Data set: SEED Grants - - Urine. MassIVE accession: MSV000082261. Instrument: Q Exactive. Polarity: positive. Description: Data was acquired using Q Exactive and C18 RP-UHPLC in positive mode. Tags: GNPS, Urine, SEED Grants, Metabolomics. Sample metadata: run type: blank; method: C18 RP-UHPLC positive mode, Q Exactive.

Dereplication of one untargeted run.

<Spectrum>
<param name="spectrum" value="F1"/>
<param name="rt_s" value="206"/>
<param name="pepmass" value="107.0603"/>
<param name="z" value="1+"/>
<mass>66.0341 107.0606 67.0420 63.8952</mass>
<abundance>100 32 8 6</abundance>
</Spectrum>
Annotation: The ion is C6H7N2+. Confidence 0.98.
Fragment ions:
  66.0341 C4H4N+
  107.0606 C6H7N2+ precursor

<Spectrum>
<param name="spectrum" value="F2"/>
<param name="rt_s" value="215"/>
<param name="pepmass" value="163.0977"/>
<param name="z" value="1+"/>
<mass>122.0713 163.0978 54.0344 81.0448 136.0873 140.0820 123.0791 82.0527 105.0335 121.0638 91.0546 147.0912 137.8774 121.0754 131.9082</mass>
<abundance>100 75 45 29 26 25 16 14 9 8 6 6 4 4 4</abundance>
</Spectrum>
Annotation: The ion is C8H11N4+. Confidence 1.00.
Fragment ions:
  54.0344 C3H4N+
  81.0448 C4H5N2+
  122.0713 C6H8N3+
  123.0791 C6H9N3+•
  136.0873 C7H10N3+
  163.0978 C8H11N4+ precursor

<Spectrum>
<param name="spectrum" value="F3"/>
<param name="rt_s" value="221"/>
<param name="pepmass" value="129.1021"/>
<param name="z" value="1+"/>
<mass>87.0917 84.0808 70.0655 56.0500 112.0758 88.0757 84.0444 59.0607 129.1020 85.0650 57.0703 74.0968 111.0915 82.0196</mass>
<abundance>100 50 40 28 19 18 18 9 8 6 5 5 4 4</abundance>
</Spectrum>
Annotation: The ion is C6H13N2O+. Confidence 1.00.
Fragment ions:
  56.0500 C3H6N+
  57.0703 C4H9+
  59.0607 C2H7N2+
  70.0655 C4H8N+
  74.0968 C4H12N+
  84.0444 C4H6NO+
  84.0808 C5H10N+
  85.0650 C5H9O+
  87.0917 C4H11N2+
  88.0757 C4H10NO+
  111.0915 C6H11N2+
  112.0758 C6H10NO+
  129.1020 C6H13N2O+ precursor

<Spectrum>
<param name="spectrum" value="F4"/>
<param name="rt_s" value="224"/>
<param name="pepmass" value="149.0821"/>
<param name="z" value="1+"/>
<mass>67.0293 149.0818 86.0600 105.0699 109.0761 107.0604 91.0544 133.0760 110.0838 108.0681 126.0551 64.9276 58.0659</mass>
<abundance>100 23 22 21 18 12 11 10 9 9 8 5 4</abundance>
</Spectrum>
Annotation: The ion is C7H9N4+. Confidence 0.99.
Ranked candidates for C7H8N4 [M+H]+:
  (2,6-dimethylpyrimidin-4-yl)cyanamide, Cc1cc(NC#N)nc(C)n1, p=11%
  (4,6-Dimethylpyrimidin-2-yl)cyanamide, Cc1cc(C)nc(NC#N)n1, p=8%
  5,7-dimethyl-[1,2,4]triazolo[1,5-a]pyrimidine, Cc1cc(C)n2ncnc2n1, p=7%
  not listed, p=74%
Fragment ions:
  67.0293 C3H3N2+
  107.0604 C6H7N2+
  109.0761 C6H9N2+
  149.0818 C7H9N4+ precursor

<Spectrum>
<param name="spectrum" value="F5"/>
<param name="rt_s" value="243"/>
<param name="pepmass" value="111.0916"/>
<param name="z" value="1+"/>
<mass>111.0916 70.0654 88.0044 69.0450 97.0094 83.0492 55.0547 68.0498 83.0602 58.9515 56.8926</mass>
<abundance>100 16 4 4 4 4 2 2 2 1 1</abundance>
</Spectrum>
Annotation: The ion is C6H11N2+. Confidence 1.00.
Fragment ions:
  55.0547 C4H7+
  68.0498 C4H6N+
  69.0450 C3H5N2+
  70.0654 C4H8N+
  83.0602 C4H7N2+
  111.0916 C6H11N2+ precursor

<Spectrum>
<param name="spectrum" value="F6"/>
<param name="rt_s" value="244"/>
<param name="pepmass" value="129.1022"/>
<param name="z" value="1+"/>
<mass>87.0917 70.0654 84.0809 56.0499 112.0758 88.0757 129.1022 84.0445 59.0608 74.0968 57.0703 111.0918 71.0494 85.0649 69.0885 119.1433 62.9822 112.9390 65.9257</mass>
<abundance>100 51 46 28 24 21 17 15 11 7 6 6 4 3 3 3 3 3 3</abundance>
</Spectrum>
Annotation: The ion is C6H13N2O+. Confidence 1.00.
Fragment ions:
  56.0499 C3H6N+
  57.0703 C4H9+
  59.0608 C2H7N2+
  70.0654 C4H8N+
  71.0494 C4H7O+
  74.0968 C4H12N+
  84.0445 C4H6NO+
  84.0809 C5H10N+
  87.0917 C4H11N2+
  88.0757 C4H10NO+
  111.0918 C6H11N2+
  112.0758 C6H10NO+
  129.1022 C6H13N2O+ precursor

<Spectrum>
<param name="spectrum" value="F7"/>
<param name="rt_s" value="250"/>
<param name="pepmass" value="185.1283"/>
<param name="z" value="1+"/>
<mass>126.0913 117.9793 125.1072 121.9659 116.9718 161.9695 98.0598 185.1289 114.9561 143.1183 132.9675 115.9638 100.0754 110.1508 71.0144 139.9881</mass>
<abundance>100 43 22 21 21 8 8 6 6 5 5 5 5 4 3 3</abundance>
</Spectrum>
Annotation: C9H17N2O2+; most likely C9H16N2O2 as [M+H]+. No structure assigned. Confidence 0.90.
Ranked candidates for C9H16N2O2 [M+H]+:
  N-[3-(2-oxopyrrolidin-1-yl)propyl]acetamide, CC(=O)NCCCN1CCCC1=O, p=55%
  not listed, p=45%
Fragment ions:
  98.0598 C5H8NO+
  100.0754 C5H10NO+
  125.1072 C7H13N2+
  126.0913 C7H12NO+
  143.1183 C7H15N2O+
  185.1289 C9H17N2O2+ precursor

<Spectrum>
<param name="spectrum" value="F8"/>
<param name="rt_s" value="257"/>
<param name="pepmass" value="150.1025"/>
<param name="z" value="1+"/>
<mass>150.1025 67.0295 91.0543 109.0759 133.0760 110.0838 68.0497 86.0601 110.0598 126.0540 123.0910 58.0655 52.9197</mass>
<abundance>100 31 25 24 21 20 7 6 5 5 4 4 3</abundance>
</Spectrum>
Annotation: The ion is C8H12N3+. Confidence 0.99.
Fragment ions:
  58.0655 C3H8N+
  67.0295 C3H3N2+
  68.0497 C4H6N+
  91.0543 C7H7+
  109.0759 C6H9N2+
  123.0910 C7H11N2+
  133.0760 C8H9N2+
  150.1025 C8H12N3+ precursor

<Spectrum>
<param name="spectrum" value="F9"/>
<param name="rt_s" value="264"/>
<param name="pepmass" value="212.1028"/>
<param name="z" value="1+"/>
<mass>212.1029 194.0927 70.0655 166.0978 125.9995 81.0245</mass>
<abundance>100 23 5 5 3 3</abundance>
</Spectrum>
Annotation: C9H14N3O3+; most likely C9H13N3O3 as [M+H]+. No structure assigned. Confidence 0.89.
Fragment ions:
  70.0655 C4H8N+
  166.0978 C8H12N3O+
  194.0927 C9H12N3O2+
  212.1029 C9H14N3O3+ precursor

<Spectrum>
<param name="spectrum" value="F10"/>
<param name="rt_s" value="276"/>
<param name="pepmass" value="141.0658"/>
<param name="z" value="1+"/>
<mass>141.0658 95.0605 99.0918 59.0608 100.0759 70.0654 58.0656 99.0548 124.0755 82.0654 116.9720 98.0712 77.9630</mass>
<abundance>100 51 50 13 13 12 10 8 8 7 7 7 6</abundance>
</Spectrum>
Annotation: C6H9N2O2+; most likely C6H8N2O2 as [M+H]+. No structure assigned. Confidence 0.97.
Ranked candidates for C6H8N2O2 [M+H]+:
  Methylimidazoleacetic acid, Cn1cnc(CC(=O)O)c1, p=25%
  imidazole propionate, O=C(O)CCc1c[nH]cn1, p=8%
  not listed, p=67%
Fragment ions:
  58.0656 C3H8N+
  59.0608 C2H7N2+
  70.0654 C4H8N+
  82.0654 C5H8N+
  95.0605 C5H7N2+
  99.0548 C4H7N2O+
  141.0658 C6H9N2O2+ precursor

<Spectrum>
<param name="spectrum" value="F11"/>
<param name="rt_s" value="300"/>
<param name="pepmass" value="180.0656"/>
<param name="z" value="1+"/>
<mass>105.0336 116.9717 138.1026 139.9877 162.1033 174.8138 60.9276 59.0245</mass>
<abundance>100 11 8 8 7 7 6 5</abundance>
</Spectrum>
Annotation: The ion is C9H10NO3+. Confidence 1.00.
Fragment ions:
  105.0336 C7H5O+

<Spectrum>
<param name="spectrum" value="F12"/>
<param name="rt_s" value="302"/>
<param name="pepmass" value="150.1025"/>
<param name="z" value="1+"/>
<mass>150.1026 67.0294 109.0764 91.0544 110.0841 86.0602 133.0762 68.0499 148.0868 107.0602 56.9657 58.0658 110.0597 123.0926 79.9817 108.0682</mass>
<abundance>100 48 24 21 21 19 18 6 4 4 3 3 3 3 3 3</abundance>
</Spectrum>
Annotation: The ion is C8H12N3+. Confidence 1.00.
Fragment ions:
  58.0658 C3H8N+
  67.0294 C3H3N2+
  68.0499 C4H6N+
  91.0544 C7H7+
  107.0602 C6H7N2+
  109.0764 C6H9N2+
  123.0926 C7H11N2+
  133.0762 C8H9N2+
  150.1026 C8H12N3+ precursor

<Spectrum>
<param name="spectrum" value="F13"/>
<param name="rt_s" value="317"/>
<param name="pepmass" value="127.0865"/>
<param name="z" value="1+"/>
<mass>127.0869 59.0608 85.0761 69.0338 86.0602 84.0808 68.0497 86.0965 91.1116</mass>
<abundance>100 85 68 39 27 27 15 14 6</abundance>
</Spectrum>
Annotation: The ion is C6H11N2O+. Confidence 1.00.
Fragment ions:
  59.0608 C2H7N2+
  68.0497 C4H6N+
  69.0338 C4H5O+
  84.0808 C5H10N+
  85.0761 C4H9N2+
  86.0602 C4H8NO+
  127.0869 C6H11N2O+ precursor

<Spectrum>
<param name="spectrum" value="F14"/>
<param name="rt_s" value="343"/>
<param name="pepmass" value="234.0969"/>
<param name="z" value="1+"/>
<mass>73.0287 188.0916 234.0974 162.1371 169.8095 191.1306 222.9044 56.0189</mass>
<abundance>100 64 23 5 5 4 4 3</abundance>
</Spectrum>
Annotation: The ion is C9H16NO6+. Confidence 0.92.
Fragment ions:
  73.0287 C3H5O2+
  188.0916 C8H14NO4+
  234.0974 C9H16NO6+ precursor

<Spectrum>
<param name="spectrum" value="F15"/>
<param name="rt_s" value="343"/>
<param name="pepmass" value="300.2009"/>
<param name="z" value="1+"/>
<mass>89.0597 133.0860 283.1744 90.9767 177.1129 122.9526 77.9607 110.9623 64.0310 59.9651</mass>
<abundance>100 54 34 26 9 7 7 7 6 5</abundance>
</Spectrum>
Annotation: C12H26O7, seen as [M+NH4]+; assigned to Hexaethylene glycol, OCCOCCOCCOCCOCCOCCO. Likely class: Organooxygen compounds. Confidence 0.94.
Ranked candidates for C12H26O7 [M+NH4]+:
  Hexaethylene glycol, OCCOCCOCCOCCOCCOCCO, p=94%
  not listed, p=6%
Fragment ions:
  89.0597 C4H9O2+ (*CCOCCO)
  133.0860 C6H13O3+ (*CCOCCOCCO)
  283.1744 C12H27O7+

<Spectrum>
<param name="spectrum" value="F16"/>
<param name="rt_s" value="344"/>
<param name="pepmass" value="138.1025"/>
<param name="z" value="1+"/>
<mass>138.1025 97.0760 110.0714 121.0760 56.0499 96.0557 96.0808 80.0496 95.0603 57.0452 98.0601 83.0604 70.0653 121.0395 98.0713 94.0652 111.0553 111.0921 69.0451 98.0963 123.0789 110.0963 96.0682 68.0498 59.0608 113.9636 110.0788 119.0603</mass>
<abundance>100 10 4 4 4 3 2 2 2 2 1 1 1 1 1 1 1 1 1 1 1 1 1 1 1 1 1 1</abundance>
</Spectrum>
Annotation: The ion is C7H12N3+. Confidence 1.00.
Fragment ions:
  56.0499 C3H6N+
  57.0452 C2H5N2+
  59.0608 C2H7N2+
  68.0498 C4H6N+
  69.0451 C3H5N2+
  70.0653 C4H8N+
  80.0496 C5H6N+
  83.0604 C4H7N2+
  94.0652 C6H8N+
  95.0603 C5H7N2+
  96.0557 C4H6N3+
  96.0808 C6H10N+
  97.0760 C5H9N2+
  98.0713 C4H8N3+
  98.0963 C6H12N+
  110.0714 C5H8N3+
  111.0921 C6H11N2+
  121.0760 C7H9N2+
  138.1025 C7H12N3+ precursor

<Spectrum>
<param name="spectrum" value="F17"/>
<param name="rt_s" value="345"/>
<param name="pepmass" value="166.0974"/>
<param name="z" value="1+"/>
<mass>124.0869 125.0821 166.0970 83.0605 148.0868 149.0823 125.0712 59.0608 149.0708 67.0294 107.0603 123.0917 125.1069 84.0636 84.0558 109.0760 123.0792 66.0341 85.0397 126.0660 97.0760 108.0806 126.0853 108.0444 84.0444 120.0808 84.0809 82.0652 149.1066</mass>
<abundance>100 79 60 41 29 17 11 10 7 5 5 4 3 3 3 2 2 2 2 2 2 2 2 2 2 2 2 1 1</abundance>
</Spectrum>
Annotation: The ion is C8H12N3O+. Confidence 1.00.
Fragment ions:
  59.0608 C2H7N2+
  67.0294 C3H3N2+
  83.0605 C4H7N2+
  107.0603 C6H7N2+
  123.0917 C7H11N2+
  124.0869 C6H10N3+
  125.0712 C6H9N2O+
  148.0868 C8H10N3+
  149.0708 C8H9N2O+
  166.0970 C8H12N3O+ precursor

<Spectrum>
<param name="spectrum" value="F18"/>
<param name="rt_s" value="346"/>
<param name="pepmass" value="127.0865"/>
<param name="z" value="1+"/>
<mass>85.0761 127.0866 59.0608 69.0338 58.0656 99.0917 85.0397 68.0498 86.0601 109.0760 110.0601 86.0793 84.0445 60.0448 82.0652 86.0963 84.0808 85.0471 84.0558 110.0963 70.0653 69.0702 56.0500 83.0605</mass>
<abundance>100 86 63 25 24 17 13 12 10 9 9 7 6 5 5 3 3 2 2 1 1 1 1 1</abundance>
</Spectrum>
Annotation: The ion is C6H11N2O+. Confidence 1.00.
Fragment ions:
  58.0656 C3H8N+
  59.0608 C2H7N2+
  60.0448 C2H6NO+
  68.0498 C4H6N+
  69.0338 C4H5O+
  82.0652 C5H8N+
  84.0445 C4H6NO+
  85.0397 C3H5N2O+
  85.0761 C4H9N2+
  86.0601 C4H8NO+
  99.0917 C5H11N2+
  109.0760 C6H9N2+
  110.0601 C6H8NO+
  127.0866 C6H11N2O+ precursor
